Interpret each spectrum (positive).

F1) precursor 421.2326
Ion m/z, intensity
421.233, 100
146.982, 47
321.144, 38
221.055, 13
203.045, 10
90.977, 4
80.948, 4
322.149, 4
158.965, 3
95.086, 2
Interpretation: Ion C18H39NaO7P+, likely [M+Na]+ of C18H39O7P; structure open. Class: Organic phosphoric acids and derivatives. Eluted at 392 s.
Peak assignments: 146.982: C2H5NaO4P+; 203.045: C6H13NaO4P+; 221.055: C6H15NaO5P+; 321.144: C12H27NaO6P+; 421.233: C18H39NaO7P+ precursor
Ranked candidates for C18H39O7P [M+Na]+: Tri(butoxyethyl)phosphate, CCCCOCCOP(=O)(OCCOCCCC)OCCOCCCC, p=17%; none of these, p=83%

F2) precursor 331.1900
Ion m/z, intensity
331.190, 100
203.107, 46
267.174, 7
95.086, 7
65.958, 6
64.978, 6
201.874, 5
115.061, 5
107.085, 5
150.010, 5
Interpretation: Ion formula C20H27O4+; adduct and structure open. Eluted at 392 s.
Peak assignments: 95.086: C7H11+; 107.085: C8H11+; 203.107: C13H15O2+; 267.174: C19H23O+ (CH2O2 + H2O lost); 331.190: C20H27O4+ precursor
Ranked candidates for C20H26O4 [M+H]+: CC1=C2C(=O)C3=CCC4C(C)(C)CCCC4(C)C3C(OC1=O)C2O, p=4%; CC1=C(CCO)C(=O)C(=O)C2C1=CC(=O)C1C(C)(C)CCCC21C, p=3%; CC(C)C1=C(O)C2=C(C(=O)C1=O)C1(C)CCCC(C)(C)C1C1OC21 (in silico), p=3%; none of these, p=90%

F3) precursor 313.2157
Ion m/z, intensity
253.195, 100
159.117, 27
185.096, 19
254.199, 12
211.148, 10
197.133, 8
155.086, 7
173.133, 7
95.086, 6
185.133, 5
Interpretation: Ion formula C21H29O2+; adduct and structure open. Class: Prenol lipids. Eluted at 377 s.
Peak assignments: 95.086: C7H11+; 155.086: C12H11+; 159.117: C12H15+; 173.133: C13H17+; 185.096: C13H13O+; 185.133: C14H17+; 197.133: C15H17+; 211.148: C16H19+; 253.195: C19H25+ (C2H4O2 lost)

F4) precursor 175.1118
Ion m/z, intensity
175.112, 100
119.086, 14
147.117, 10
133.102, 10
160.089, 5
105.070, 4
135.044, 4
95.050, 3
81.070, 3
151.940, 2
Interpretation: Ion formula C12H15O+; adduct and structure open. Eluted at 368 s.
Peak assignments: 81.070: C6H9+ (C6H6O lost); 95.050: C6H7O+ (C6H8 lost); 105.070: C8H9+ (C4H6O lost); 119.086: C9H11+ (C3H4O lost); 133.102: C10H13+ (C2H2O lost); 147.117: C11H15+ (CO lost); 160.089: C11H12O+•; 175.112: C12H15O+ precursor

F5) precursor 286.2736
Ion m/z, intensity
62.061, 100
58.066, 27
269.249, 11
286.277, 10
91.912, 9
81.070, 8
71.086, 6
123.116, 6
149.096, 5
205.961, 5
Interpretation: NAE 15:0, C17H35NO2, [M+H]+; N-acylethanolamine by its class-specific fragments. Eluted at 405 s.
Peak assignments: 58.066: C3H8N+; 62.061: C2H8NO+; 71.086: C5H11+; 81.070: C6H9+; 123.116: C9H15+; 269.249: C17H33O2+ (NH3 lost); 286.277: C17H36NO2+ precursor

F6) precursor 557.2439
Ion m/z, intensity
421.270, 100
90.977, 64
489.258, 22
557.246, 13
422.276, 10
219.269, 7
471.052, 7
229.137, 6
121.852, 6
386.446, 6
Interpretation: No annotation. Eluted at 406 s.

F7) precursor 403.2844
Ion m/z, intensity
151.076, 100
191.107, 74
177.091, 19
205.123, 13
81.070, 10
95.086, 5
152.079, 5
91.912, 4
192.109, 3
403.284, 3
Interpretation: Ion formula C25H39O4+; adduct and structure open. Eluted at 391 s.
Peak assignments: 81.070: C6H9+; 95.086: C7H11+; 151.076: C9H11O2+; 177.091: C11H13O2+; 191.107: C12H15O2+; 205.123: C13H17O2+; 403.284: C25H39O4+ precursor

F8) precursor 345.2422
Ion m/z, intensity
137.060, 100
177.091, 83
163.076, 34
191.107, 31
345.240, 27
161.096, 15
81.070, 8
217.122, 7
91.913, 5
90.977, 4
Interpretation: Ion formula C22H33O3+; adduct and structure open. Eluted at 390 s.
Peak assignments: 81.070: C6H9+; 137.060: C8H9O2+; 161.096: C11H13O+; 163.076: C10H11O2+; 177.091: C11H13O2+; 191.107: C12H15O2+; 217.122: C14H17O2+; 345.240: C22H33O3+ precursor

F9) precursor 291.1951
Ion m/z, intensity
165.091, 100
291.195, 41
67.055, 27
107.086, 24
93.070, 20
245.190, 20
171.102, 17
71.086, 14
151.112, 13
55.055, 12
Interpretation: Ion formula C18H27O3+; adduct and structure open. Eluted at 373 s.
Peak assignments: 55.055: C4H7+; 67.055: C5H7+; 71.086: C5H11+; 93.070: C7H9+; 107.086: C8H11+; 151.112: C10H15O+; 165.091: C10H13O2+; 171.102: C9H15O3+; 245.190: C17H25O+ (CH2O2 lost); 291.195: C18H27O3+ precursor

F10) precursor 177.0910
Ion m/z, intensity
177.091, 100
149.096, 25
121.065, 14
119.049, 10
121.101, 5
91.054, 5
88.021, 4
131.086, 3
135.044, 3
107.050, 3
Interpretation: Ion formula C11H13O2+; adduct and structure open. Eluted at 390 s.
Peak assignments: 91.054: C7H7+ (C4H6O2 lost); 107.050: C7H7O+ (C4H6O lost); 119.049: C8H7O+ (C3H6O lost); 121.065: C8H9O+ (C3H4O lost); 121.101: C9H13+ (C2O2 lost); 131.086: C10H11+ (CH2O2 lost); 135.044: C8H7O2+ (C3H6 lost); 149.096: C10H13O+ (CO lost); 177.091: C11H13O2+ precursor

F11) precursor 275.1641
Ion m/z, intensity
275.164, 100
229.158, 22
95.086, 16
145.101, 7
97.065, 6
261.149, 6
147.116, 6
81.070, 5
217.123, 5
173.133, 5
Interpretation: Ion formula C17H23O3+; adduct and structure open. Eluted at 379 s.
Peak assignments: 81.070: C6H9+; 95.086: C7H11+; 97.065: C6H9O+; 145.101: C11H13+; 173.133: C13H17+; 217.123: C14H17O2+ (C3H6O lost); 229.158: C16H21O+ (CH2O2 lost); 261.149: C16H21O3+ (CH2 lost); 275.164: C17H23O3+ precursor

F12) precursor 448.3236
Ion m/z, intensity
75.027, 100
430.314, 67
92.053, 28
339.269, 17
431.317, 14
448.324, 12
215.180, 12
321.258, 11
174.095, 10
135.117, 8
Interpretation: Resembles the [M+H-H2O]+ spectrum of Met-CDCA (CSCCC(NC(=O)CCC(C)C1CCC2C3C(O)CC4CC(O)CCC4(C)C3CCC12C)C(=O)O, m/z 506.3299); the precursor differs by -C2H2O2. 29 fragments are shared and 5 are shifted. Ion formula C27H46NO2S+. Treat the relationship as a lead only. Eluted at 356 s.
Peak assignments: 75.027: C3H7S+; 92.053: C3H10NS+; 135.117: C10H15+; 174.095: C8H16NOS+; 215.180: C16H23+; 321.258: C24H33+; 339.269: C24H35O+; 430.314: C27H44NOS+ (H2O lost); 448.324: C27H46NO2S+ precursor

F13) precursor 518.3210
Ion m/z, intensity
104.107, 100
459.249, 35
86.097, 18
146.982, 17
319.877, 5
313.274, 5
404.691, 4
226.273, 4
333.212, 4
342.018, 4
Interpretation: LPC 16:0, C24H50NO7P, [M+Na]+ (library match). Belongs to lysophosphatidylcholine. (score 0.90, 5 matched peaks). Eluted at 374 s.
Peak assignments: 86.097: C5H12N+; 104.107: C5H14NO+; 146.982: C2H5NaO4P+; 313.274: C19H37O3+; 459.249: C21H41NaO7P+ (C3H9N lost)

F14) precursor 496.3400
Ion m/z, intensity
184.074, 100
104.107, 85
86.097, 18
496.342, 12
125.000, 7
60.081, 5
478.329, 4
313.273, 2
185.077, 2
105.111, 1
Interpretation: Lipid: LPC 16:0 (C24H50NO7P, [M+H]+). Eluted at 373 s.
Peak assignments: 60.081: C3H10N+; 86.097: C5H12N+; 104.107: C5H14NO+; 125.000: C2H6O4P+; 184.074: C5H15NO4P+; 496.342: C24H51NO7P+ precursor

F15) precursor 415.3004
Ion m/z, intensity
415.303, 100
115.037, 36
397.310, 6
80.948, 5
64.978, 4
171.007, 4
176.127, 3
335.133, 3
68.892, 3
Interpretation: Not annotated. Eluted at 388 s.

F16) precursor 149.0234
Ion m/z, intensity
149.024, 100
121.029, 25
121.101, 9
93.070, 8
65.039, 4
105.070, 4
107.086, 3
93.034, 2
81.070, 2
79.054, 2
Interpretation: Ion formula C8H5O3+; adduct and structure open. Eluted at 406 s.
Peak assignments: 65.039: C5H5+ (C3O3 lost); 93.034: C6H5O+ (C2O2 lost); 121.029: C7H5O2+ (CO lost); 149.024: C8H5O3+ precursor

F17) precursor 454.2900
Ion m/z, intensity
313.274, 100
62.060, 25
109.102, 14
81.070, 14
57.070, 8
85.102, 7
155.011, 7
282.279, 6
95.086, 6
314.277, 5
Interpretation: Lipid: LPE 16:0 (C21H44NO7P, [M+H]+). The spectrum gives chain length, not branching or attachment site. Eluted at 370 s.
Peak assignments: 57.070: C4H9+; 62.060: C2H8NO+; 81.070: C6H9+; 85.102: C6H13+; 95.086: C7H11+; 109.102: C8H13+; 155.011: C3H8O5P+; 282.279: C18H36NO+; 313.274: C19H37O3+

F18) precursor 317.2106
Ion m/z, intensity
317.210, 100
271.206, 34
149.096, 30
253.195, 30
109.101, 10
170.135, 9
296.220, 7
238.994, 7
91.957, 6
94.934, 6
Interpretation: Ion formula C20H29O3+; adduct and structure open. Eluted at 396 s.
Peak assignments: 109.101: C8H13+; 149.096: C10H13O+; 253.195: C19H25+ (CH2O2 + H2O lost); 271.206: C19H27O+ (CH2O2 lost); 317.210: C20H29O3+ precursor
Ranked candidates for C20H30O4 [M+H-H2O]+: CC(C)C1(O)C=C2C(=O)CC3C(C)(C(=O)O)CCCC3(C)C2CC1, p=17%; none of these, p=83%

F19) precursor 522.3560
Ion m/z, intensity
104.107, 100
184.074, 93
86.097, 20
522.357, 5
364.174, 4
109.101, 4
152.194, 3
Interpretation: Fragments are those of a lysophosphatidylcholine. Mass fits LPC 18:1, C26H52NO7P, as [M+H]+. Eluted at 384 s.
Peak assignments: 86.097: C5H12N+; 104.107: C5H14NO+; 109.101: C8H13+; 184.074: C5H15NO4P+; 522.357: C26H53NO7P+ precursor

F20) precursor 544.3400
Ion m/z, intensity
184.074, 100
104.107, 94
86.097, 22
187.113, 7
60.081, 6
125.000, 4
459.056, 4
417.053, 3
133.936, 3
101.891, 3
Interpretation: lysophosphatidylcholine; LPC 20:4; C28H50NO7P; [M+H]+. Eluted at 362 s.
Peak assignments: 60.081: C3H10N+; 86.097: C5H12N+; 104.107: C5H14NO+; 125.000: C2H6O4P+; 184.074: C5H15NO4P+; 187.113: C13H15O+

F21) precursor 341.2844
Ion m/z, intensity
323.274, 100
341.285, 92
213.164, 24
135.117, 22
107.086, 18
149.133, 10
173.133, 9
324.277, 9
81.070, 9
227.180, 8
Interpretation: Ion formula C24H37O+; adduct and structure open. Class: Steroids and steroid derivatives. Eluted at 396 s.
Peak assignments: 81.070: C6H9+; 107.086: C8H11+; 135.117: C10H15+; 149.133: C11H17+; 173.133: C13H17+; 213.164: C16H21+; 227.180: C17H23+; 323.274: C24H35+ (H2O lost); 341.285: C24H37O+ precursor

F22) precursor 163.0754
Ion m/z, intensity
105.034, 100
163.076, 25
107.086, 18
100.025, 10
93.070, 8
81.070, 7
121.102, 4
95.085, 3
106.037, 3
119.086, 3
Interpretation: Ion formula C10H11O2+; adduct and structure open. Eluted at 397 s.
Peak assignments: 81.070: C6H9+ (C4H2O2 lost); 93.070: C7H9+ (C3H2O2 lost); 105.034: C7H5O+ (C3H6O lost); 107.086: C8H11+ (C2O2 lost); 163.076: C10H11O2+ precursor

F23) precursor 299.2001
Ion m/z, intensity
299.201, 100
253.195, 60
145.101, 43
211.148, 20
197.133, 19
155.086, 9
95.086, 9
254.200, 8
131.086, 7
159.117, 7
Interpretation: Ion formula C20H27O2+; adduct and structure open. Class: Prenol lipids. Eluted at 385 s.
Peak assignments: 95.086: C7H11+; 131.086: C10H11+; 145.101: C11H13+; 155.086: C12H11+; 159.117: C12H15+; 197.133: C15H17+; 211.148: C16H19+ (C4H8O2 lost); 253.195: C19H25+ (CH2O2 lost); 299.201: C20H27O2+ precursor

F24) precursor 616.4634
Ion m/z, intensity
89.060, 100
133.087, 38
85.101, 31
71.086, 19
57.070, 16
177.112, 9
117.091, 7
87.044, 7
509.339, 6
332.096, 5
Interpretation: Ion C30H66NO11+, likely [M+NH4]+ of C30H62O11; structure open. Class: Organooxygen compounds. Eluted at 377 s.
Peak assignments: 57.070: C4H9+; 71.086: C5H11+; 85.101: C6H13+; 87.044: C4H7O2+; 89.060: C4H9O2+; 117.091: C6H13O2+; 133.087: C6H13O3+; 177.112: C8H17O4+
Ranked candidates for C30H62O11 [M+NH4]+: CCCCCCCCCCOCCOCCOCCOCCOCCOCCOCCOCCOCCOCCO, p=46%; none of these, p=54%

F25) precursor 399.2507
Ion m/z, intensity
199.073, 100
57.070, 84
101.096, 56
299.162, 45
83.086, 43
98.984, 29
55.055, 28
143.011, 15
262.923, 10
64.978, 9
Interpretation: Ion formula C18H40O7P+; adduct and structure open. Class: Organic phosphoric acids and derivatives. Eluted at 392 s.
Peak assignments: 55.055: C4H7+; 57.070: C4H9+; 83.086: C6H11+; 98.984: H4O4P+; 101.096: C6H13O+; 143.011: C2H8O5P+; 199.073: C6H16O5P+; 299.162: C12H28O6P+

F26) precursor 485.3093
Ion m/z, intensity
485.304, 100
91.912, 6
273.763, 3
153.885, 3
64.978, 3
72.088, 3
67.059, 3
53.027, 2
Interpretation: No annotation. Eluted at 398 s.

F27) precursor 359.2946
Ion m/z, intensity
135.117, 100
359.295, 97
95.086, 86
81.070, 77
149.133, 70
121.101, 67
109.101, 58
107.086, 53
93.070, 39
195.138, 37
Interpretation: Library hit: Lithocholic acid; C24H40O3; [M+H-H2O]+; CC(CCC(=O)O)C1CCC2C3CCC4CC(O)CCC4(C)C3CCC12C. (Steroids and steroid derivatives). Eluted at 395 s.
Peak assignments: 81.070: C6H9+; 93.070: C7H9+; 95.086: C7H11+; 107.086: C8H11+; 109.101: C8H13+; 121.101: C9H13+; 135.117: C10H15+; 149.133: C11H17+; 195.138: C12H19O2+; 359.295: C24H39O2+ precursor

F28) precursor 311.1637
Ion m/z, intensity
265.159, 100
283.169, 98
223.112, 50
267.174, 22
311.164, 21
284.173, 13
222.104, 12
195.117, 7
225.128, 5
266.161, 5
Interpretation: Ion formula C20H23O3+; adduct and structure open. Eluted at 381 s.
Peak assignments: 195.117: C15H15+; 222.104: C16H14O+•; 223.112: C16H15O+ (C4H8O2 lost); 225.128: C16H17O+ (C4H6O2 lost); 265.159: C19H21O+ (CH2O2 lost); 267.174: C19H23O+ (CO2 lost); 283.169: C19H23O2+ (CO lost); 311.164: C20H23O3+ precursor

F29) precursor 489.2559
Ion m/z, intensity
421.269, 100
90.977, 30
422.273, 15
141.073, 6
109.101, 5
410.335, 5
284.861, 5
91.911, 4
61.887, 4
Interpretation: Not annotated. Eluted at 405 s.

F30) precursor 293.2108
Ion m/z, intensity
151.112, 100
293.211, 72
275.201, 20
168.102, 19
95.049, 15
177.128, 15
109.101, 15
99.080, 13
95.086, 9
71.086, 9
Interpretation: Ion formula C18H29O3+; adduct and structure open. Eluted at 362 s.
Peak assignments: 71.086: C5H11+; 95.049: C6H7O+; 95.086: C7H11+; 99.080: C6H11O+; 109.101: C8H13+; 151.112: C10H15O+; 177.128: C12H17O+; 275.201: C18H27O2+ (H2O lost); 293.211: C18H29O3+ precursor

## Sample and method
Organism or sample type: Rattus norvegicus
Instrument: Q Exactive
Preparation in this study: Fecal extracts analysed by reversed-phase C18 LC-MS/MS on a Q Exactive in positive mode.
Material: feces
Setting: normal light-dark cycle
Treatment: control diet
Study: ONR Primary - Rat - fecal
